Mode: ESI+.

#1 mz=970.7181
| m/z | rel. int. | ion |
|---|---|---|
| 262.250 | 4 |  |
| 264.269 | 7 | C18H34N+ |
| 610.591 | 9 | C42H76NO+ |
| 628.602 | 71 | C42H78NO2+ |
| 646.610 | 11 | C42H80NO3+ |
| 952.714 | 77 | C54H98NO12+ (loss of H2O) |
| 970.716 | 100 | C54H100NO13+ (precursor) |
Assignment: Ion C54H100NO13+, likely [M+H]+ of C54H99NO13; structure open. Likely class: Sphingolipids. It comes off at 437 s.

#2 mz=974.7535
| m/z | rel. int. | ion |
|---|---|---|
| 264.267 | 8 | C18H34N+ |
| 614.618 | 5 |  |
| 632.635 | 50 | C42H82NO2+ |
| 650.660 | 4 |  |
| 794.696 | 5 |  |
| 835.667 | 4 |  |
| 914.643 | 3 |  |
| 914.684 | 25 |  |
| 956.739 | 58 | C54H102NO12+ (loss of H2O) |
| 974.752 | 100 | C54H104NO13+ (precursor) |
Assignment: Ion C54H104NO13+, likely [M+H]+ of C54H103NO13; structure open. Likely class: Sphingolipids. It comes off at 490 s.

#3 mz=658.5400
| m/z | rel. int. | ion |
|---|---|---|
| 203.179 | 4 | C15H23+ |
| 269.225 | 8 | C20H29+ |
| 287.236 | 12 | C20H31O+ |
| 337.275 | 96 | C21H37O3+ |
| 339.289 | 21 | C21H39O3+ |
| 359.260 | 3 |  |
| 361.274 | 18 | C23H37O3+ |
| 623.504 | 20 | C41H67O4+ (loss of H2O + NH3) |
| 641.514 | 48 | C41H69O5+ (loss of NH3) |
| 658.541 | 100 | C41H72NO5+ (precursor) |
Assignment: [M+NH4]+ of DG 18:2_20:4, C41H68O5 (rule-based lipid annotation). It comes off at 432 s.

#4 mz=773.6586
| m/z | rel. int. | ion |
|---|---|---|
| 184.072 | 5 | C5H15NO4P+ |
| 264.269 | 4 | C18H34N+ |
| 392.387 | 2 |  |
| 614.626 | 16 | C42H80NO+ |
| 632.633 | 59 | C42H82NO2+ |
| 712.607 | 2 |  |
| 755.643 | 9 | C44H88N2O5P+ (loss of H2O) |
| 773.650 | 100 | C44H90N2O6P+ (precursor) |
Assignment: Composition C44H90N2O6P+; not identified further. Likely class: Organic phosphoric acids and derivatives. It comes off at 497 s.

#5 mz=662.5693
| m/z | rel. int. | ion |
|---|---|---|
| 289.252 | 7 | C20H33O+ |
| 337.272 | 9 | C21H37O3+ |
| 339.290 | 54 | C21H39O3+ |
| 345.283 | 4 |  |
| 363.291 | 33 | C23H39O3+ |
| 365.310 | 5 |  |
| 627.537 | 59 | C41H71O4+ (loss of H2O + NH3) |
| 644.595 | 9 |  |
| 645.548 | 48 | C41H73O5+ (loss of NH3) |
| 662.575 | 100 | C41H76NO5+ (precursor) |
Assignment: DG 18:1_20:3, C41H72O5, [M+NH4]+; diacylglycerol by its class-specific fragments. Chain lengths come from the fragments; sn-positions and double-bond positions are open. It comes off at 470 s.

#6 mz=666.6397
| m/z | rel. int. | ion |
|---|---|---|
| 252.269 | 5 | C17H34N+ |
| 264.268 | 27 | C18H34N+ |
| 282.278 | 3 |  |
| 618.621 | 6 | C41H80NO2+ (loss of CH4O2) |
| 630.619 | 26 | C42H80NO2+ (loss of 2 H2O) |
| 648.629 | 100 | C42H82NO3+ (loss of H2O) |
| 666.639 | 32 | C42H84NO4+ (precursor) |
Assignment: [M+H]+ of Cer 42:1;O3, C42H83NO4. It comes off at 519 s.

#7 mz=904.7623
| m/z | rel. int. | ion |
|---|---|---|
| 184.073 | 8 |  |
| 293.213 | 20 | C18H29O3+ |
| 577.518 | 40 | C37H69O4+ |
| 605.477 | 58 | C37H65O6+ |
| 631.492 | 100 | C39H67O6+ |
| 845.636 | 10 |  |
| 853.730 | 6 |  |
| 869.712 | 14 |  |
| 887.577 | 8 |  |
| 887.730 | 20 | C55H99O8+ (loss of NH3) |
Assignment: Level 3: C55H98O8 | [M+NH4]+ | TG 52:4;O2 or isomer. Sum composition; the individual chains are not resolved. Belongs to triacylglycerol. It comes off at 536 s.

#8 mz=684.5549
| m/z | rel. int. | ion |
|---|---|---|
| 245.237 | 2 |  |
| 295.241 | 4 | C22H31+ |
| 313.252 | 8 | C22H33O+ |
| 337.274 | 24 | C21H37O3+ |
| 387.290 | 22 | C25H39O3+ |
| 543.390 | 2 |  |
| 624.338 | 5 |  |
| 649.515 | 17 | C43H69O4+ (loss of H2O + NH3) |
| 667.531 | 39 | C43H71O5+ (loss of NH3) |
| 684.558 | 100 | C43H74NO5+ (precursor) |
Assignment: diacylglycerol; DG 18:2_22:5; C43H70O5; [M+NH4]+. Double-bond positions are not determined. It comes off at 437 s.

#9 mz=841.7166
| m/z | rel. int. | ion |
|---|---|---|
| 184.072 | 14 | C5H15NO4P+ |
| 185.078 | 1 |  |
| 781.564 | 1 |  |
| 781.587 | 1 |  |
| 782.558 | 5 |  |
| 782.602 | 2 |  |
| 783.576 | 4 |  |
| 823.713 | 1 |  |
| 824.720 | 2 |  |
| 841.708 | 100 | C49H98N2O6P+ (precursor) |
Assignment: SM 44:2;O2, C49H97N2O6P, [M+H]+; sphingomyelin by its class-specific fragments. It comes off at 481 s.

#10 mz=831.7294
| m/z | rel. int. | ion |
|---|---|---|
| 184.073 | 86 | C5H15NO4P+ |
| 185.077 | 4 |  |
| 773.652 | 100 | C44H90N2O6P+ (loss of C4H10) |
| 813.682 | 4 |  |
Assignment: Lipid: SM 43:0;O2 (C48H99N2O6P, [M+H]+). Only the total of carbons and double bonds is known. It comes off at 449 s.

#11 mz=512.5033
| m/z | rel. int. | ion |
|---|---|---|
| 133.081 | 1 |  |
| 228.232 | 1 | C14H30NO+ |
| 256.264 | 10 | C16H34NO+ |
| 274.277 | 1 |  |
| 283.262 | 12 | C18H35O2+ |
| 311.296 | 2 | C20H39O2+ |
| 327.202 | 1 |  |
| 495.484 | 1 |  |
| 495.507 | 1 |  |
| 512.503 | 100 | C32H66NO3+ (precursor) |
Assignment: Composition C32H66NO3+; not identified further. It comes off at 453 s.

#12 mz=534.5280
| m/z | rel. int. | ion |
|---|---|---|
| 252.279 | 2 |  |
| 264.268 | 40 | C18H34N+ |
| 282.281 | 6 | C18H36NO+ |
| 294.273 | 3 |  |
| 439.135 | 1 |  |
| 457.288 | 2 |  |
| 516.513 | 16 | C35H66NO+ (loss of H2O) |
| 516.545 | 4 |  |
| 517.252 | 2 |  |
| 534.525 | 100 | C35H68NO2+ (precursor) |
Assignment: Ion C35H68NO2+, likely [M+H-H2O]+ of C35H69NO3; structure open. Likely class: Sphingolipids. It comes off at 509 s.

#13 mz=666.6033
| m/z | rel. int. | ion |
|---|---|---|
| 339.291 | 31 |  |
| 341.305 | 5 | C21H41O3+ |
| 367.323 | 34 |  |
| 631.567 | 91 | C41H75O4+ (loss of H2O + NH3) |
| 648.632 | 8 |  |
| 649.579 | 10 | C41H77O5+ (loss of NH3) |
| 666.607 | 100 | C41H80NO5+ (precursor) |
Assignment: Composition C41H80NO5+; not identified further. Likely class: Glycerolipids. It comes off at 510 s.

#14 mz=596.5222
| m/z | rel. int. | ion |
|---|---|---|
| 207.101 | 3 |  |
| 297.251 | 6 |  |
| 299.258 | 44 | C18H35O3+ |
| 311.257 | 4 |  |
| 313.270 | 5 |  |
| 337.272 | 45 | C21H37O3+ |
| 533.448 | 4 |  |
| 561.490 | 100 | C36H65O4+ (loss of H2O + NH3) |
| 579.484 | 13 |  |
| 579.514 | 7 |  |
Assignment: diacylglycerol; DG 15:0_18:2; C36H66O5; [M+NH4]+. It comes off at 437 s.

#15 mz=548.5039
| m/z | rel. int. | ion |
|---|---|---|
| 107.050 | 14 | C7H7O+ |
| 149.060 | 38 | C9H9O2+ |
| 163.113 | 6 | C11H15O+ |
| 167.070 | 17 | C9H11O3+ |
| 205.125 | 3 |  |
| 419.353 | 91 | C27H47O3+ |
| 475.416 | 100 | C31H55O3+ (loss of C4H11N) |
| 531.478 | 15 | C35H63O3+ (loss of NH3) |
| 548.506 | 83 | C35H66NO3+ (precursor) |
Assignment: Composition C35H66NO3+; not identified further. Likely class: Fatty Acyls. It comes off at 488 s.

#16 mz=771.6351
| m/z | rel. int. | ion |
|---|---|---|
| 184.073 | 36 | C5H15NO4P+ |
| 628.538 | 3 |  |
| 629.540 | 3 |  |
| 630.546 | 14 |  |
| 753.626 | 2 | C44H86N2O5P+ (loss of H2O) |
| 771.635 | 100 | C44H88N2O6P+ (precursor) |
Assignment: SM 39:2;O2, C44H87N2O6P, [M+H]+; sphingomyelin by its class-specific fragments. It comes off at 418 s.

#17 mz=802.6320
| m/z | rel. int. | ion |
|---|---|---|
| 184.073 | 100 | C5H15NO4P+ |
| 185.075 | 16 |  |
| 186.077 | 8 |  |
| 604.601 | 4 |  |
| 622.611 | 34 | C40H80NO3+ |
| 640.620 | 83 | C40H82NO4+ |
| 661.547 | 4 |  |
| 759.537 | 15 |  |
| 784.672 | 6 |  |
Assignment: Level 3: PC 37:1 | C45H88NO8P | [M+H]+. It comes off at 457 s.

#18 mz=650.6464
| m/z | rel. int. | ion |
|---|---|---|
| 264.269 | 29 | C18H34N+ |
| 278.285 | 13 | C19H36N+ |
| 282.279 | 4 | C18H36NO+ |
| 614.622 | 11 | C42H80NO+ (loss of 2 H2O) |
| 632.635 | 100 | C42H82NO2+ (loss of H2O) |
| 650.646 | 33 | C42H84NO3+ (precursor) |
Assignment: Composition C42H84NO3+; not identified further. Likely class: Sphingolipids. It comes off at 528 s.

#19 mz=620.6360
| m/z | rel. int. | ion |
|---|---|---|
| 266.284 | 17 | C18H36N+ |
| 284.294 | 3 | C18H38NO+ |
| 354.375 | 7 | C23H48NO+ |
| 602.622 | 23 | C41H80NO+ (loss of H2O) |
| 620.633 | 100 | C41H82NO2+ (precursor) |
Assignment: Composition C41H82NO2+; not identified further. Likely class: Sphingolipids. It comes off at 528 s.

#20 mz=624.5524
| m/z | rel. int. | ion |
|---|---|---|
| 313.270 | 3 |  |
| 325.276 | 27 | C23H35N+• |
| 327.288 | 34 | C20H39O3+ |
| 337.274 | 27 | C21H37O3+ |
| 339.290 | 32 | C21H39O3+ |
| 589.519 | 100 | C38H69O4+ (loss of H2O + NH3) |
| 606.622 | 7 |  |
| 607.549 | 5 |  |
| 624.560 | 80 | C38H74NO5+ (precursor) |
Assignment: Composition C38H74NO5+; not identified further. Likely class: Glycerolipids. It comes off at 469 s.

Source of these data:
Organism listed for the study: Homo sapiens
Sample: method: reversed-phase LC-MS QTOF positive mode; neuropathy: Neuropathy; clinical group: Pre-diabetic
Project: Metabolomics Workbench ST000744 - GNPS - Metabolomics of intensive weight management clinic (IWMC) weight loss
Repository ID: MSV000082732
